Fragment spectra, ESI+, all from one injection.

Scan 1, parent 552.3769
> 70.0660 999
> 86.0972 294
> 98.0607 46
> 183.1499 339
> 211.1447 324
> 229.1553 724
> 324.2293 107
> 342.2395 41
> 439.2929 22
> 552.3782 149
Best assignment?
C28H50N5O6+; most likely C28H49N5O6 as [M+H]+. No structure assigned. Likely class: Carboxylic acids and derivatives. (p = 0.99). RT 21.0 min.
Possible structures for C28H49N5O6 [M+H]+ (probability): CC(C)CC(N)C(=O)N1CCCC1C(=O)NC(CC(C)C)C(=O)N1CCCC1C(=O)NC(CC(C)C)C(=O)O 0.22 | CCC(C)C(N)C(=O)N1CCCC1C(=O)NC(C(=O)N1CCCC1C(=O)NC(C(=O)O)C(C)CC)C(C)CC (in silico) 0.14 | other 0.64
Assigned peaks: 70.0660 = C4H8N+ | 86.0972 = C5H12N+ | 98.0607 = C5H8NO+ | 183.1499 = C10H19N2O+ | 211.1447 = C11H19N2O2+ | 229.1553 = C11H21N2O3+ | 324.2293 = C17H30N3O3+ | 342.2395 = C17H32N3O4+ | 552.3782 = C28H50N5O6+ precursor

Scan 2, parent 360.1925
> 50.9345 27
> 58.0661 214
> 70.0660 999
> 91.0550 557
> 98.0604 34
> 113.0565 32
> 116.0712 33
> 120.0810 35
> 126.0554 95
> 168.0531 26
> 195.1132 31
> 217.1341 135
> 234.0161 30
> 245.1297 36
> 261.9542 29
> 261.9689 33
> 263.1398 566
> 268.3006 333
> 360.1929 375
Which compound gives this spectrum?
C19H26N3O4+; most likely C19H25N3O4 as [M+H]+. No structure assigned. (p = 1.00). RT 21.0 min.
Possible structures for C19H25N3O4 [M+H]+ (probability): Pro-Pro-Phe, O=C(O)C(Cc1ccccc1)NC(=O)C1CCCN1C(=O)C1CCCN1 0.08 | Pro-Phe-Pro, O=C(NC(Cc1ccccc1)C(=O)N1CCCC1C(=O)O)C1CCCN1 0.06 | other 0.86
Assigned peaks: 58.0661 = C3H8N+ | 70.0660 = C4H8N+ | 91.0550 = C7H7+ | 126.0554 = C6H8NO2+ | 217.1341 = C13H17N2O+ | 263.1398 = C14H19N2O3+ (C5H7NO lost) | 360.1929 = C19H26N3O4+ precursor

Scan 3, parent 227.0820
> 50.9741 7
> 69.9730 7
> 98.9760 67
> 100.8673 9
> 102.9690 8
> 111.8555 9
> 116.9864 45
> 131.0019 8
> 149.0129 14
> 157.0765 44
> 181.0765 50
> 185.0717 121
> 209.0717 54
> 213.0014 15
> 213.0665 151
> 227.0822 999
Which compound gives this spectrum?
C13H11N2O2+; most likely C13H10N2O2 as [M+H]+. No structure assigned. (p = 0.96). RT 21.0 min.
Possible structures for C13H10N2O2 [M+H]+ (probability): methyl 9H-pyrido[3,4-b]indole-3-carboxylate, COC(=O)c1cc2c(cn1)[nH]c1ccccc12 0.30 | COC(=O)c1nccc2c1[nH]c1ccccc12 0.22 | other 0.48
Assigned peaks: 157.0765 = C10H9N2+ (C3H2O2 lost) | 181.0765 = C12H9N2+ (CH2O2 lost) | 185.0717 = C11H9N2O+ (C2H2O lost) | 209.0717 = C13H9N2O+ (H2O lost) | 213.0665 = C12H9N2O2+ (CH2 lost) | 227.0822 = C13H11N2O2+ precursor

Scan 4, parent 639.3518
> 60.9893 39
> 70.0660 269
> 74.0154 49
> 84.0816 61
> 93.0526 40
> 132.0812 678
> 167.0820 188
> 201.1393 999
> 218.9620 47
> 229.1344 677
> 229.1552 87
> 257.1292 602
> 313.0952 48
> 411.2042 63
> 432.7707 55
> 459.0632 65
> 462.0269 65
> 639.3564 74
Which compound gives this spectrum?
C33H47N6O7+; most likely C33H46N6O7 as [M+H]+. No structure assigned. (p = 0.94). RT 21.1 min.
Assigned peaks: 70.0660 = C4H8N+ | 84.0816 = C5H10N+ | 132.0812 = C9H10N+ | 167.0820 = C8H11N2O2+ | 201.1393 = C13H17N2+ | 229.1344 = C14H17N2O+ | 229.1552 = C11H21N2O3+ | 257.1292 = C15H17N2O2+ | 313.0952 = C15H13N4O4+ | 411.2042 = C22H27N4O4+ | 639.3564 = C33H47N6O7+ precursor

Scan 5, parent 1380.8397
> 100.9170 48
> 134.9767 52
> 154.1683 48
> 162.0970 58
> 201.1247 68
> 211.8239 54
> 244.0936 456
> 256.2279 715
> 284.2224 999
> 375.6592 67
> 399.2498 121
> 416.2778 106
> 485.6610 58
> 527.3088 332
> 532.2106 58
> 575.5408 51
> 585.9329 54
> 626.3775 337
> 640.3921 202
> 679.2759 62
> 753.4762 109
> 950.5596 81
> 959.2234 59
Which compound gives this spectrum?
Unassigned. RT 21.1 min.

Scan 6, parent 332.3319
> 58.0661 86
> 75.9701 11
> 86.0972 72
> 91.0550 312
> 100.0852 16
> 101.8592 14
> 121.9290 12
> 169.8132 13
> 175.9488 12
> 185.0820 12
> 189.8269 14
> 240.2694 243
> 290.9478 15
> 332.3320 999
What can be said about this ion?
Benzyl-dimethyl-tetradecylammonium, CCCCCCCCCCCCCC[N+](C)(C)Cc1ccccc1 or a close isomer (C23H42N, [M]+). (p = 0.93). RT 21.2 min.
Possible structures for C23H42N [M]+ (probability): Benzyl-dimethyl-tetradecylammonium, CCCCCCCCCCCCCC[N+](C)(C)Cc1ccccc1 0.93 | other 0.07
Assigned peaks: 58.0661 = C3H8N+ | 86.0972 = C5H12N+ | 91.0550 = C7H7+ | 240.2694 = C16H34N+ (C7H8 lost) | 332.3320 = C23H42N+ precursor

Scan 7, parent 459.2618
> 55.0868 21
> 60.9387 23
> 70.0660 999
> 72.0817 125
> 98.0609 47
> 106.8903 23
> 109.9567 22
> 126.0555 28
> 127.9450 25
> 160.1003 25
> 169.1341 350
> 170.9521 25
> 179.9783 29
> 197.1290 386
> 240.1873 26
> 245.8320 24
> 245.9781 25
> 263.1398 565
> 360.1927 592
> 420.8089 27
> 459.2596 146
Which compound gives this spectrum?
C24H35N4O5+; most likely C24H34N4O5 as [M+H]+. No structure assigned. Likely class: Polypeptides. (p = 0.98). RT 21.3 min.
Possible structures for C24H34N4O5 [M+H]+ (probability): CC(C)C(N)C(=O)N1CCCC1C(=O)N1CCCC1C(=O)NC(Cc1ccccc1)C(=O)O (in silico) 0.22 | other 0.78
Assigned peaks: 70.0660 = C4H8N+ | 72.0817 = C4H10N+ | 98.0609 = C5H8NO+ | 169.1341 = C9H17N2O+ | 197.1290 = C10H17N2O2+ | 263.1398 = C14H19N2O3+ | 360.1927 = C19H26N3O4+ (C5H9NO lost) | 459.2596 = C24H35N4O5+ precursor

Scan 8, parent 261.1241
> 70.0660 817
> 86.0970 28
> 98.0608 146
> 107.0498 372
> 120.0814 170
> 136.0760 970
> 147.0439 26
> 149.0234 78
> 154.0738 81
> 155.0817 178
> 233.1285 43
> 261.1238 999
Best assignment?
Putatively cyclo(tyrosyl-prolyl) (C14H16N2O3, [M+H]+): O=C1C(Cc2ccc(O)cc2)N=C(O)C2CCCN12. RT 21.3 min.
Assigned peaks: 70.0660 = C4H8N+ pyrrolinium (proline/pyrrolidine immonium) | 98.0608 = C5H8NO+ | 107.0498 = C7H7O+ hydroxybenzyl | 136.0760 = C8H10NO+ tyrosine immonium | 147.0439 = C9H7O2+ | 155.0817 = C7H11N2O2+ from *C1N=C(O)C2CCCN2C1=O | 233.1285 = C13H17N2O2+ (CO lost) | 261.1238 = C14H17N2O3+ precursor

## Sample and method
Species: Pseudomonas fluorescens
Mass spectrometer: Q Exactive
Preparation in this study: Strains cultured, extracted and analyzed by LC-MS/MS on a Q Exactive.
Sample: strain: PgKB31
Study: Tiny Earth JGI strains Batch 1
MassIVE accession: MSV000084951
